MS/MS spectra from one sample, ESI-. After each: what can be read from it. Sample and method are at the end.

{"spectrum": 1, "parent_mz": 118.0511, "precursor_charge": "1-", "msms": [[61.9884, 533], [70.9742, 244], [74.0249, 999, "C2H4NO2- loss of C2H4O"], [90.0100, 608], [115.0167, 222], [118.0513, 681, "precursor"]]}
Composition C4H8NO3-; not identified further. Confidence 0.95. tR 145 s. CE 25.

{"spectrum": 2, "parent_mz": 112.0152, "precursor_charge": "1-", "msms": [[57.9512, 116], [68.0017, 585, "C2N2O-•"], [68.9957, 157], [69.0094, 130, "C2HN2O- loss of HNCO"], [82.8723, 106], [112.0155, 999, "precursor"]]}
Ion C3H2N3O2-, likely [M-H]- of C3H3N3O2; structure open. Confidence 0.90. tR 139 s. CE 40.
Ranked candidates for C3H3N3O2 [M-H]-: 0.34 Nitroimidazole, O=[N+]([O-])c1ncc[nH]1 | 0.03 2H-1,2,4-triazine-3,5-dione, O=c1cn[nH]c(=O)[nH]1 | 0.03 5-nitro-1H-imidazole, O=[N+]([O-])c1cnc[nH]1 | 0.60 none of these

{"spectrum": 3, "parent_mz": 134.0472, "precursor_charge": "1-", "msms": [[66.0098, 23], [106.8902, 11], [107.0242, 19], [107.0357, 13, "C4H3N4- loss of HCN"], [134.0473, 999, "precursor"]]}
Composition C5H4N5-; not identified further. Confidence 1.00. tR 146 s. CE 10.

{"spectrum": 4, "parent_mz": 101.0244, "precursor_charge": "1-", "msms": [[57.0347, 448, "C3H5O- loss of CO2"], [67.8817, 316], [101.0246, 999, "precursor"]]}
Composition C4H5O3-; not identified further. May be an in-source fragment. Confidence 0.92. tR 155 s. CE 40.

{"spectrum": 5, "parent_mz": 93.0095, "precursor_charge": "1-", "msms": [[53.0689, 36], [64.0068, 75], [65.0145, 850, "C3HN2- loss of CO"], [65.9985, 99, "C3NO- loss of HCN"], [66.0098, 336], [93.0098, 999, "precursor"]]}
Ion C4HN2O-, likely [M-H]- of C4H2N2O; structure open. Confidence 0.97. tR 167 s. CE 40.
Ranked candidates for C4H2N2O [M-H]-: 0.23 2-(hydroxymethylidene)propanedinitrile, N#CC(C#N)=CO | 0.77 none of these

{"spectrum": 6, "parent_mz": 129.0557, "precursor_charge": "1-", "msms": [[59.0139, 314, "C2H3O2- loss of C4H6O"], [70.0598, 230], [85.0291, 296, "C4H5O2- loss of C2H4O"], [129.0557, 999, "precursor"]]}
Composition C6H9O3-; not identified further. Confidence 1.00. tR 154 s. CE 30.

{"spectrum": 7, "parent_mz": 92.0254, "precursor_charge": "1-", "msms": [[65.0146, 579, "C3HN2- loss of HCN"], [66.0099, 161], [76.0948, 56], [92.0255, 999, "precursor"]]}
Ion C4H2N3-, likely [M-H]- of C4H3N3; structure open. Confidence 0.93. tR 134 s. CE 40.

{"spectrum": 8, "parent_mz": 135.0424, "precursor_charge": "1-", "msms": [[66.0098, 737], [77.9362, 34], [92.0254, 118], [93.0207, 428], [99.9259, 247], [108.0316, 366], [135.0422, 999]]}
Ion C4H3N6-, likely [M-H]- of C4H4N6; structure open. Confidence 0.97. tR 164 s. CE 40.

{"spectrum": 9, "parent_mz": 152.0023, "precursor_charge": "1-", "msms": [[60.0455, 11], [79.9574, 469], [80.9653, 116, "HO3S- loss of C3H5NO"], [88.0405, 38, "C3H6NO2- loss of O2S"], [106.9809, 280, "C2H3O3S- loss of CH3NO"], [152.0024, 999, "precursor"]]}
Ion C3H6NO4S-, likely [M-H]- of C3H7NO4S; structure open. Class: Organic sulfonic acids and derivatives. Confidence 1.00. tR 159 s. CE 40.
Ranked candidates for C3H7NO4S [M-H]-: 0.19 2-formamidoethanesulfonic acid, O=CNCCS(=O)(=O)O (in silico) | 0.81 none of these

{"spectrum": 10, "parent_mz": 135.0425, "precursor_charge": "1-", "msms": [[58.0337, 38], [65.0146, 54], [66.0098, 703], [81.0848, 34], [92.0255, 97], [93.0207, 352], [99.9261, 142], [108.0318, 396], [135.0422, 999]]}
Ion C4H3N6-, likely [M-H]- of C4H4N6; structure open. Confidence 0.97. tR 135 s. CE 40.

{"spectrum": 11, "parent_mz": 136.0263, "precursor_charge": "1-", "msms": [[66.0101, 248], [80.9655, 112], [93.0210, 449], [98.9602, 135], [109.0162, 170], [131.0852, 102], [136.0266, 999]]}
Ion C4H2N5O-, likely [M-H]- of C4H3N5O; structure open. Confidence 0.96. tR 140 s. CE 40.

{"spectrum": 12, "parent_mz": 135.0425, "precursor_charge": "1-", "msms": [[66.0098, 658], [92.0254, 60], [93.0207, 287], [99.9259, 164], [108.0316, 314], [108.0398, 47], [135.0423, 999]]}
Ion C4H3N6-, likely [M-H]- of C4H4N6; structure open. Confidence 0.98. tR 151 s. CE 40.

{"spectrum": 13, "parent_mz": 92.0254, "precursor_charge": "1-", "msms": [[64.0071, 69, "C3N2-•"], [65.0145, 673, "C3HN2- loss of HCN"], [66.0098, 262], [92.0255, 999, "precursor"]]}
Ion C4H2N3-, likely [M-H]- of C4H3N3; structure open. Confidence 0.96. tR 150 s. CE 40.

{"spectrum": 14, "parent_mz": 134.0472, "precursor_charge": "1-", "msms": [[65.0146, 87, "C3HN2- loss of C2H3N3"], [66.0098, 999], [78.9670, 61], [83.0356, 54], [92.0257, 146, "C4H2N3- loss of CH2N2"], [93.0207, 565], [100.9549, 59], [108.0314, 628]]}
Composition C5H4N5-; not identified further. Confidence 1.00. tR 158 s. CE 40.

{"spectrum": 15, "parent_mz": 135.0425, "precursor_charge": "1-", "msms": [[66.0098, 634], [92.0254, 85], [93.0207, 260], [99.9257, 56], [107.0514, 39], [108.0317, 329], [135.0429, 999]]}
Ion C4H3N6-, likely [M-H]- of C4H4N6; structure open. Confidence 0.99. tR 141 s. CE 40.

{"spectrum": 16, "parent_mz": 93.0094, "precursor_charge": "1-", "msms": [[64.0068, 64], [64.9634, 43], [65.0145, 999, "C3HN2- loss of CO"], [66.0097, 454]]}
Ion C4HN2O-, likely [M-H]- of C4H2N2O; structure open. Confidence 0.97. tR 155 s. CE 40.
Ranked candidates for C4H2N2O [M-H]-: 0.23 2-(hydroxymethylidene)propanedinitrile, N#CC(C#N)=CO | 0.77 none of these

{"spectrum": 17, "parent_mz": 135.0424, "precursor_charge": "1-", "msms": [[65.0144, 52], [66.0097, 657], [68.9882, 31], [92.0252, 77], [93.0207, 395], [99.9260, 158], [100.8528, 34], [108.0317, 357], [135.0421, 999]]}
Ion C4H3N6-, likely [M-H]- of C4H4N6; structure open. Confidence 0.97. tR 146 s. CE 40.

{"spectrum": 18, "parent_mz": 134.0472, "precursor_charge": "1-", "msms": [[66.0099, 31], [107.0239, 60], [107.0364, 17, "C4H3N4- loss of HCN"], [134.0473, 999, "precursor"]]}
Composition C5H4N5-; not identified further. Confidence 1.00. tR 164 s. CE 10.

{"spectrum": 19, "parent_mz": 129.0558, "precursor_charge": "1-", "msms": [[57.0346, 314, "C3H5O- loss of C3H4O2"], [59.0137, 376, "C2H3O2- loss of C4H6O"], [72.9524, 292], [85.0299, 345, "C4H5O2- loss of C2H4O"], [129.0560, 999, "precursor"]]}
Composition C6H9O3-; not identified further. Confidence 1.00. tR 160 s. CE 30.

{"spectrum": 20, "parent_mz": 93.0094, "precursor_charge": "1-", "msms": [[64.0068, 116, "C3N2-•"], [65.0145, 999, "C3HN2- loss of CO"], [65.9986, 99, "C3NO- loss of HCN"], [66.0098, 435]]}
Ion C4HN2O-, likely [M-H]- of C4H2N2O; structure open. Confidence 0.97. tR 161 s. CE 40.
Ranked candidates for C4H2N2O [M-H]-: 0.23 2-(hydroxymethylidene)propanedinitrile, N#CC(C#N)=CO | 0.77 none of these

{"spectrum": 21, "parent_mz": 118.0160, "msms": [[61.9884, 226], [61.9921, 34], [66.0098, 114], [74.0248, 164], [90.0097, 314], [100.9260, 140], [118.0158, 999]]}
Unassigned. tR 149 s. CE 40.

{"spectrum": 22, "parent_mz": 93.0094, "precursor_charge": "1-", "msms": [[64.0068, 53], [65.0145, 807, "C3HN2- loss of CO"], [65.9988, 90, "C3NO- loss of HCN"], [66.0098, 302], [93.0097, 999, "precursor"]]}
Ion C4HN2O-, likely [M-H]- of C4H2N2O; structure open. Confidence 0.97. tR 139 s. CE 40.
Ranked candidates for C4H2N2O [M-H]-: 0.23 2-(hydroxymethylidene)propanedinitrile, N#CC(C#N)=CO | 0.77 none of these

{"spectrum": 23, "parent_mz": 146.0463, "precursor_charge": "1-", "msms": [[58.0300, 27], [61.9883, 999], [66.0098, 329], [84.0460, 23], [92.0131, 24], [93.0206, 26], [102.0196, 50, "C3H4NO3- loss of C2H4O"], [118.0159, 98], [119.0242, 60], [146.0479, 34]]}
Composition C5H8NO4-; not identified further. Confidence 1.00. tR 153 s. CE 50.

{"spectrum": 24, "parent_mz": 101.0608, "precursor_charge": "1-", "msms": [[57.0347, 191, "C3H5O- loss of C2H4O"], [59.0140, 178, "C2H3O2- loss of C3H6"], [76.0341, 106], [101.0609, 999, "precursor"]]}
Ion C5H9O2-, likely [M-H]- of C5H10O2; structure open. Confidence 0.91. tR 154 s. CE 50.
Ranked candidates for C5H10O2 [M-H]-: 0.28 1,2-dimethylcyclopropane-1,2-diol, CC1(O)CC1(C)O | 0.05 pent-3-ene-2,3-diol, CC=C(O)C(C)O | 0.67 none of these

{"spectrum": 25, "parent_mz": 134.0473, "precursor_charge": "1-", "msms": [[66.0101, 15], [107.0242, 15], [107.0363, 17, "C4H3N4- loss of HCN"], [134.0474, 999, "precursor"]]}
Composition C5H4N5-; not identified further. Confidence 1.00. tR 135 s. CE 10.

{"spectrum": 26, "parent_mz": 93.0094, "precursor_charge": "1-", "msms": [[64.0067, 102, "C3N2-•"], [65.0145, 768, "C3HN2- loss of CO"], [65.9985, 99, "C3NO- loss of HCN"], [66.0098, 267], [93.0098, 999, "precursor"]]}
Ion C4HN2O-, likely [M-H]- of C4H2N2O; structure open. Confidence 0.97. tR 145 s. CE 40.
Ranked candidates for C4H2N2O [M-H]-: 0.23 2-(hydroxymethylidene)propanedinitrile, N#CC(C#N)=CO | 0.77 none of these

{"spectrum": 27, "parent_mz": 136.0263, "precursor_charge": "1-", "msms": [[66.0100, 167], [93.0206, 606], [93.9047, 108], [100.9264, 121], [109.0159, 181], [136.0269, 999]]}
Ion C4H2N5O-, likely [M-H]- of C4H3N5O; structure open. Confidence 0.97. tR 154 s. CE 40.

{"spectrum": 28, "parent_mz": 158.0458, "precursor_charge": "1-", "msms": [[57.0347, 131, "C3H5O-"], [61.9885, 127], [80.0361, 60], [84.0455, 999, "C4H6NO- loss of C2H2O3"], [116.9287, 134], [118.8772, 53]]}
Composition C6H8NO4-; not identified further. Confidence 1.00. tR 134 s. CE 40.

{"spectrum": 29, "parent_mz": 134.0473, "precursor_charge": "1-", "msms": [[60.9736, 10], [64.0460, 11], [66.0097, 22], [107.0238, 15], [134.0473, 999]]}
Composition C5H4N5-; not identified further. Confidence 0.99. tR 151 s. CE 10.

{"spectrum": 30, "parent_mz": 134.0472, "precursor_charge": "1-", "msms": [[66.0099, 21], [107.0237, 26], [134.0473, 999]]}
Composition C5H4N5-; not identified further. Confidence 1.00. tR 140 s. CE 10.

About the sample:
MS platform: Thermo Orbitrap Exploris 120
Preparation in this study: Cells extracted with cold 80% methanol, sonicated, dried and reconstituted. HILIC (Z-HILIC) LC with Orbitrap Exploris 120, negative ESI, full scan m/z 70-1050 at 120000 resolution, data-dependent MS2.
Run type: pooled QC
Run details: material: Tumor cells; chromatography: HILIC; Atlantis Premier BEH Z-HILIC Column (2.1 × 100 mm, 1.7 μm)
Dataset: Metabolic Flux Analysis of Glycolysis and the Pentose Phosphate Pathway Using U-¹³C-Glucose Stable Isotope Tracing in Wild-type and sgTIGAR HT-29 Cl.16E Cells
